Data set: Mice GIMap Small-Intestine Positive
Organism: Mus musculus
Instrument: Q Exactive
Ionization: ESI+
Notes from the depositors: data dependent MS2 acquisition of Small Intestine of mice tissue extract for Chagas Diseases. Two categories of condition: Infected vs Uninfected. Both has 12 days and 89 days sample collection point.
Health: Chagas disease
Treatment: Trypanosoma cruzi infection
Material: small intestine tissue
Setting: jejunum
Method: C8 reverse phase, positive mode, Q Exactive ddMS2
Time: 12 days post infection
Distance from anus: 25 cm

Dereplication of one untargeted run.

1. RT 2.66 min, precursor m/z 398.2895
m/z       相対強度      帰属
59.049    122       C3H7O+
67.054    140       C5H7+
69.070    333       C5H9+
70.065    275       C4H8N+
79.054    274       C6H7+
81.070    381       C6H9+
83.086    125       C6H11+
84.081    115       C5H10N+
85.028    608       C4H5O2+
91.054    247       C7H7+
93.070    310       C7H9+
95.085    133       C7H11+
105.070   155       C8H9+
107.085   131       C8H11+
109.101   134       C8H13+
135.116   108       C10H15+
217.043   160
398.291   1000      precursor
Interpretation: acylcarnitine; CAR 15:2;O; C22H39NO5; [M+H]+.

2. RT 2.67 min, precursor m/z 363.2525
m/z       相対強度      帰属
55.055    277       C4H7+
67.054    521       C5H7+
69.070    497       C5H9+
79.054    520       C6H7+
81.070    482       C6H9+
91.054    631       C7H7+
93.070    603       C7H9+
95.049    466       C6H7O+
95.086    308       C7H11+
105.070   448       C8H9+
117.070   317       C9H9+
119.085   465       C9H11+
121.101   279       C9H13+
131.086   353       C10H11+
189.164   406       C14H21+ (C8H14O4 lost)
327.232   356       C22H31O2+ (2 H2O lost)
345.242   500       C22H33O3+ (H2O lost)
363.253   1000      precursor
Interpretation: The ion is C22H35O4+. (p = 0.99)

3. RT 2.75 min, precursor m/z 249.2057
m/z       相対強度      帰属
55.055    69        C4H7+ (C9H22O4 lost)
57.070    231       C4H9+ (C9H20O4 lost)
59.049    1000      C3H7O+ (C10H22O3 lost)
67.054    58        C5H7+ (C8H22O4 lost)
79.054    78        C6H7+ (C7H22O4 lost)
81.070    140       C6H9+ (C7H20O4 lost)
91.054    90        C7H7+ (C6H22O4 lost)
93.070    83        C7H9+ (C6H20O4 lost)
95.085    74        C7H11+ (C6H18O4 lost)
105.070   91        C8H9+ (C5H20O4 lost)
107.085   77        C8H11+ (C5H18O4 lost)
115.112   57        C7H15O+ (C6H14O3 lost)
119.085   65        C9H11+ (C4H18O4 lost)
121.065   46
121.101   66        C9H13+ (C4H16O4 lost)
133.101   63        C10H13+ (C3H16O4 lost)
137.060   241
193.122   64
Interpretation: Likely formula C13H28O4 ([M+H]+, ion C13H29O4+). Likely class: Organooxygen compounds. (p = 0.96).
Structure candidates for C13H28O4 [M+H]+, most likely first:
- 2-[2-(2-butoxypropoxy)propoxy]propan-1-ol, CCCCOC(C)COC(C)COC(C)CO 0.06
- 3-[3-(3-butoxypropoxy)propoxy]propan-1-ol, CCCCOCCCOCCCOCCCO 0.06
- none of these 0.88

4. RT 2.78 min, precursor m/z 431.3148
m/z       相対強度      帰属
81.070    165       C6H9+
91.054    98        C7H7+
93.070    148       C7H9+
95.086    202       C7H11+
105.070   149       C8H9+
107.085   162       C8H11+
109.101   111       C8H13+
119.086   133       C9H11+
121.101   97        C9H13+
131.086   94        C10H11+
133.101   123       C10H13+
145.101   208       C11H13+
147.117   107       C11H15+
159.117   180       C12H15+
199.149   98        C15H19+
213.164   108       C16H21+
413.305   1000      C27H41O3+ (H2O lost)
431.315   250       precursor
Interpretation: The ion is C27H43O4+. Likely class: Steroids and steroid derivatives. (p = 1.00)

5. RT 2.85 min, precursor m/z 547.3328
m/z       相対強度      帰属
60.045    1000      C2H6NO+
81.070    155       C6H9+
84.044    84        C4H6NO+
84.081    210       C5H10N+
95.085    149       C7H11+
102.055   148       C4H8NO2+
106.050   238       C3H8NO3+
126.022   146
129.066   161       C5H9N2O2+
147.077   161       C5H11N2O3+
157.060   275       C6H9N2O3+
175.072   274       C6H11N2O4+
193.082   176       C6H13N2O5+
244.093   244       C9H14N3O5+
268.227   154       C16H30NO2+
337.249   162       C19H33N2O3+
396.284   155
511.309   213
Interpretation: Likely formula C25H46N4O9 ([M+H]+, ion C25H47N4O9+). Likely class: Polypeptides. (p = 0.97).
Structure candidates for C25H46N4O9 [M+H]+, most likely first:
- CCCCCCCCCCCCCC(=O)NCC(=O)NC(CO)C(=O)NC(CO)C(=O)NC(CO)C(=O)O (in silico) 0.15
- none of these 0.85

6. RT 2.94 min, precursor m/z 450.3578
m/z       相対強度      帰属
55.055    76        C4H7+
60.081    178       C3H10N+
67.054    153       C5H7+
69.070    80        C5H9+
79.054    57        C6H7+
81.070    195       C6H9+
84.081    49        C5H10N+
85.028    1000      C4H5O2+
93.070    70        C7H9+
95.086    156       C7H11+
104.107   69        C5H14NO+
109.101   74        C8H13+
147.117   62        C11H15+
161.133   50        C12H17+
278.284   129       C19H36N+ (C8H12O4 lost)
296.295   89        C19H38NO+ (C8H10O3 lost)
432.286   53
450.357   780       precursor
Interpretation: The ion is C27H48NO4+. Likely class: Fatty Acyls. (p = 1.00)

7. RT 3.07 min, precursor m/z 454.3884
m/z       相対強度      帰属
55.054    33
57.034    55        C3H5O+
57.070    110       C4H9+
60.081    116       C3H10N+
62.060    96        C2H8NO+
69.070    41        C5H9+
71.086    68        C5H11+
81.070    47        C6H9+
83.086    34
85.028    1000      C4H5O2+
85.101    36
95.085    52        C7H11+
98.984    42
104.107   64        C5H14NO+
282.280   33
313.273   353       C19H37O3+ (C8H15NO lost)
393.239   41
454.388   563       precursor
Interpretation: Lipid: CAR 20:1 (C27H51NO4, [M+H]+). Double-bond position and branching are not determined.

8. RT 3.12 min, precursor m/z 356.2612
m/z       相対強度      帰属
55.055    122       C4H7+
57.070    73        C4H9+
58.995    105       C2H3S+
67.054    185       C5H7+
69.070    122       C5H9+
76.022    89        C2H6NS+
79.054    65        C6H7+
81.070    185       C6H9+
83.086    81        C6H11+
87.026    79        C4H7S+
93.070    76        C7H9+
95.085    216       C7H11+
97.101    49        C7H13+
107.085   49        C8H11+
109.101   82        C8H13+
252.268   95        C17H34N+ (C3H4O2S lost)
310.257   44        C19H36NS+ (CH2O2 lost)
356.262   1000      precursor
Interpretation: Best ion formula, uncertain: C20H38NO2S+. (p = 0.67).
Structure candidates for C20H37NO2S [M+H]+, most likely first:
- CCCCCCCCC=CCCCCCCC1NC(C(=O)O)CS1 (in silico) 0.20
- none of these 0.80

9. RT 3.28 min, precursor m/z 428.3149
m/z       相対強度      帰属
55.055    22        C4H7+
67.054    62        C5H7+
69.070    23        C5H9+
72.081    52
79.054    21        C6H7+
81.070    71        C6H9+
85.028    109
93.070    30        C7H9+
95.085    47        C7H11+
103.054   43        C8H7+
120.081   1000      C8H10N+
131.049   23        C9H7O+
166.086   480       C9H12NO2+
382.310   20        C26H40NO+ (CH2O2 lost)
428.311   44        precursor
Interpretation: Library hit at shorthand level: FA 18:2 amide of phenylalanine | C27H41NO3 | [M+H]+. The chain is known only by its carbons and double bonds. Compound class: N-acyl amide.

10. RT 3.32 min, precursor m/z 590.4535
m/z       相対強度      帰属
60.081    130       C3H10N+
71.073    53
86.096    297       C5H12N+
98.984    34
104.107   1000      C5H14NO+
125.000   172       C2H6O4P+
184.073   149       C5H15NO4P+
590.454   170       precursor
Interpretation: The ion is C32H65NO6P+. Likely class: Glycerophospholipids. (p = 0.98)

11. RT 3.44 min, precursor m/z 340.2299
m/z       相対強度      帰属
55.054    69        C4H7+
57.069    71        C4H9+
69.069    94        C5H9+
83.084    44
126.001   76        C5H4NOS+
128.016   53        C5H6NOS+
140.016   292       C6H6NOS+
154.032   63        C7H8NOS+ (C12H26O lost)
168.048   124       C8H10NOS+ (C11H24O lost)
182.063   116       C9H12NOS+ (C10H22O lost)
196.079   103       C10H14NOS+ (C9H20O lost)
210.095   81        C11H16NOS+ (C8H18O lost)
224.111   54        C12H18NOS+ (C7H16O lost)
238.126   43        C13H20NOS+ (C6H14O lost)
252.142   45        C14H22NOS+ (C5H12O lost)
304.209   107       C19H30NS+ (2 H2O lost)
322.220   1000      C19H32NOS+ (H2O lost)
340.230   658       precursor
Interpretation: Likely formula C19H33NO2S ([M+H]+, ion C19H34NO2S+). Likely class: Azoles. (p = 0.98)

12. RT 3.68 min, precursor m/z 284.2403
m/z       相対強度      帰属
55.054    105       C4H7+
57.070    183       C4H9+
58.995    43        C2H3S+
67.054    39        C5H7+
69.070    86        C5H9+
70.065    142       C4H8N+
71.085    75        C5H11+
74.006    120       C2H4NS+
81.070    76        C6H9+
82.065    35        C5H8N+
83.085    42        C6H11+
87.026    93        C4H7S+ (C13H27N lost)
95.085    44        C7H11+ (C10H23NS lost)
99.026    188       C5H7S+ (C12H27N lost)
116.053   405       C5H10NS+ (C12H24 lost)
237.998   90
267.214   112       C17H31S+ (NH3 lost)
284.240   1000      precursor
Interpretation: Formula only (level 4): C17H33NS, [M+H]+.

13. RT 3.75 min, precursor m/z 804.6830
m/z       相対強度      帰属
59.049    46        C3H7O+
60.081    57        C3H10N+
71.073    40
86.096    291       C5H12N+
98.984    33
104.107   28
125.000   216       C2H6O4P+
184.073   1000      C5H15NO4P+
Interpretation: ether phosphatidylcholine; PC O-38:0; C46H94NO7P; [M+H]+. Sum composition; the individual chains are not resolved.

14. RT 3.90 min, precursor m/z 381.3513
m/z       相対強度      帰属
67.054    168       C5H7+
69.070    180       C5H9+
81.070    450       C6H9+
83.085    147       C6H11+
93.070    205       C7H9+
95.086    333       C7H11+
105.070   185       C8H9+
107.086   184       C8H11+
109.101   299       C8H13+
119.085   167       C9H11+
121.101   157       C9H13+
123.117   135       C9H15+
135.117   234       C10H15+
147.117   322       C11H15+
149.132   172       C11H17+
159.116   157       C12H15+
161.132   281       C12H17+
381.351   1000      precursor
Interpretation: The ion is C28H45+. Likely class: Steroids and steroid derivatives. (p = 0.99)

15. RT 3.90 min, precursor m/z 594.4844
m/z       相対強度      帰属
60.081    115       C3H10N+
71.073    43
86.096    300       C5H12N+
98.984    21
104.107   1000      C5H14NO+
125.000   153       C2H6O4P+
184.073   168       C5H15NO4P+
594.488   194       precursor
Interpretation: The ion is C32H69NO6P+. Likely class: Glycerophospholipids. (p = 1.00)

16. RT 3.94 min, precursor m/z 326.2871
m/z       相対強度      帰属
55.055    67        C4H7+
57.070    109       C4H9+
67.054    57        C5H7+
69.070    80        C5H9+
70.065    59        C4H8N+
71.085    48        C5H11+
74.006    100       C2H4NS+
81.070    60        C6H9+
83.085    46        C6H11+
85.010    53        C4H5S+
87.026    57        C4H7S+
88.022    45        C3H6NS+
93.070    42        C7H9+
95.085    34        C7H11+
99.026    172       C5H7S+
116.053   325       C5H10NS+
309.261   64        C20H37S+ (NH3 lost)
326.287   1000      precursor
Interpretation: Ion C20H40NS+; neutral C20H39NS, RDBE 2; structure open.

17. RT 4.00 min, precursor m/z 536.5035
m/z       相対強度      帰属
55.055    36
56.050    44        C3H6N+
67.054    58        C5H7+
69.070    31
79.054    43        C6H7+
81.070    59        C6H9+
82.065    194       C5H8N+
93.070    38
95.085    43        C7H11+
96.081    42        C6H10N+
250.253   65        C17H32N+
262.253   1000      C18H32N+
264.268   33
280.263   88        C18H34NO+
500.482   33
518.494   101       C34H64NO2+ (H2O lost)
Interpretation: The ion is C34H66NO3+. Likely class: Sphingolipids. (p = 1.00)

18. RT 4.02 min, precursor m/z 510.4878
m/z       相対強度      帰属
60.081    120
67.054    129       C5H7+
74.097    82        C4H12N+
81.070    114       C6H9+
82.065    218       C5H8N+
86.096    236
95.086    119       C7H11+
98.984    87
104.107   819
113.000   135
125.000   146
184.073   175
236.237   272       C16H30N+
250.253   83        C17H32N+
264.269   1000      C18H34N+
282.279   80        C18H36NO+
338.277   151
492.478   127       C32H62NO2+ (H2O lost)
Interpretation: Fragments are those of a ceramide. Mass fits Cer 18:1;O2/14:0, C32H63NO3, as [M+H]+. Double-bond positions are not determined.

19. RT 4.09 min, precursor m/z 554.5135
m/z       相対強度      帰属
55.055    82        C4H7+
56.050    90        C3H6N+
57.070    127       C4H9+
67.054    114       C5H7+
70.065    120       C4H8N+
71.085    88        C5H11+
81.070    96        C6H9+
82.065    225       C5H8N+
88.076    101       C4H10NO+
95.085    127       C7H11+
116.071   84        C5H10NO2+
252.269   187       C17H34N+
264.268   1000      C18H34N+
270.278   96        C17H36NO+
311.294   101       C20H39O2+
506.493   83        C33H64NO2+ (CH4O2 lost)
518.496   139
536.502   111       C34H66NO3+ (H2O lost)
Interpretation: Likely formula C34H67NO4 ([M+H]+, ion C34H68NO4+). Likely class: Sphingolipids. (p = 0.97)

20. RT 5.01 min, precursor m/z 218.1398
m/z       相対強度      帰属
56.050    197       C3H6N+ (C8H10N4 lost)
68.049    131       C4H6N+ (C7H10N4 lost)
70.065    161       C4H8N+ (C7H8N4 lost)
81.045    171       C4H5N2+ (C7H11N3 lost)
95.060    274       C5H7N2+ (C6H9N3 lost)
97.076    171       C5H9N2+ (C6H7N3 lost)
109.076   217       C6H9N2+ (C5H7N3 lost)
110.071   141       C5H8N3+ (C6H8N2 lost)
122.071   169       C6H8N3+ (C5H8N2 lost)
134.071   175       C7H8N3+ (C4H8N2 lost)
136.087   268       C7H10N3+ (C4H6N2 lost)
138.102   144       C7H12N3+ (C4H4N2 lost)
175.098   221       C9H11N4+ (C2H5N lost)
176.093   167       C8H10N5+ (C3H6 lost)
177.113   245
180.076   243
201.114   184       C11H13N4+ (NH3 lost)
218.140   1000      precursor
Interpretation: The ion is C11H16N5+. (p = 0.95)

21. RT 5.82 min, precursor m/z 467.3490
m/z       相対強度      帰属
57.034    112       C3H5O+
57.070    301       C4H9+
67.054    31
69.070    29
70.065    27
71.086    237       C5H11+
75.044    204       C3H7O2+
81.070    32
83.086    32
85.101    118       C6H13+
95.085    72        C7H11+
97.101    31
98.984    139       H4O4P+
109.101   29
113.000   1000      CH6O4P+
155.010   194       C3H8O5P+
183.042   25
313.274   318       C19H37O3+ (C5H15O3P lost)
Interpretation: Likely formula C24H51O6P ([M+H]+, ion C24H52O6P+). (p = 0.90).
Structure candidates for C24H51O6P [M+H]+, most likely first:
- CCCCCCCCCCCCCCCCCCCCOCC(O)COP(=O)(O)OC (in silico) 0.16
- COP(=O)(O)OCC(O)COCCC(C)CCCC(C)CCCC(C)CCCC(C)C (in silico) 0.06
- none of these 0.78
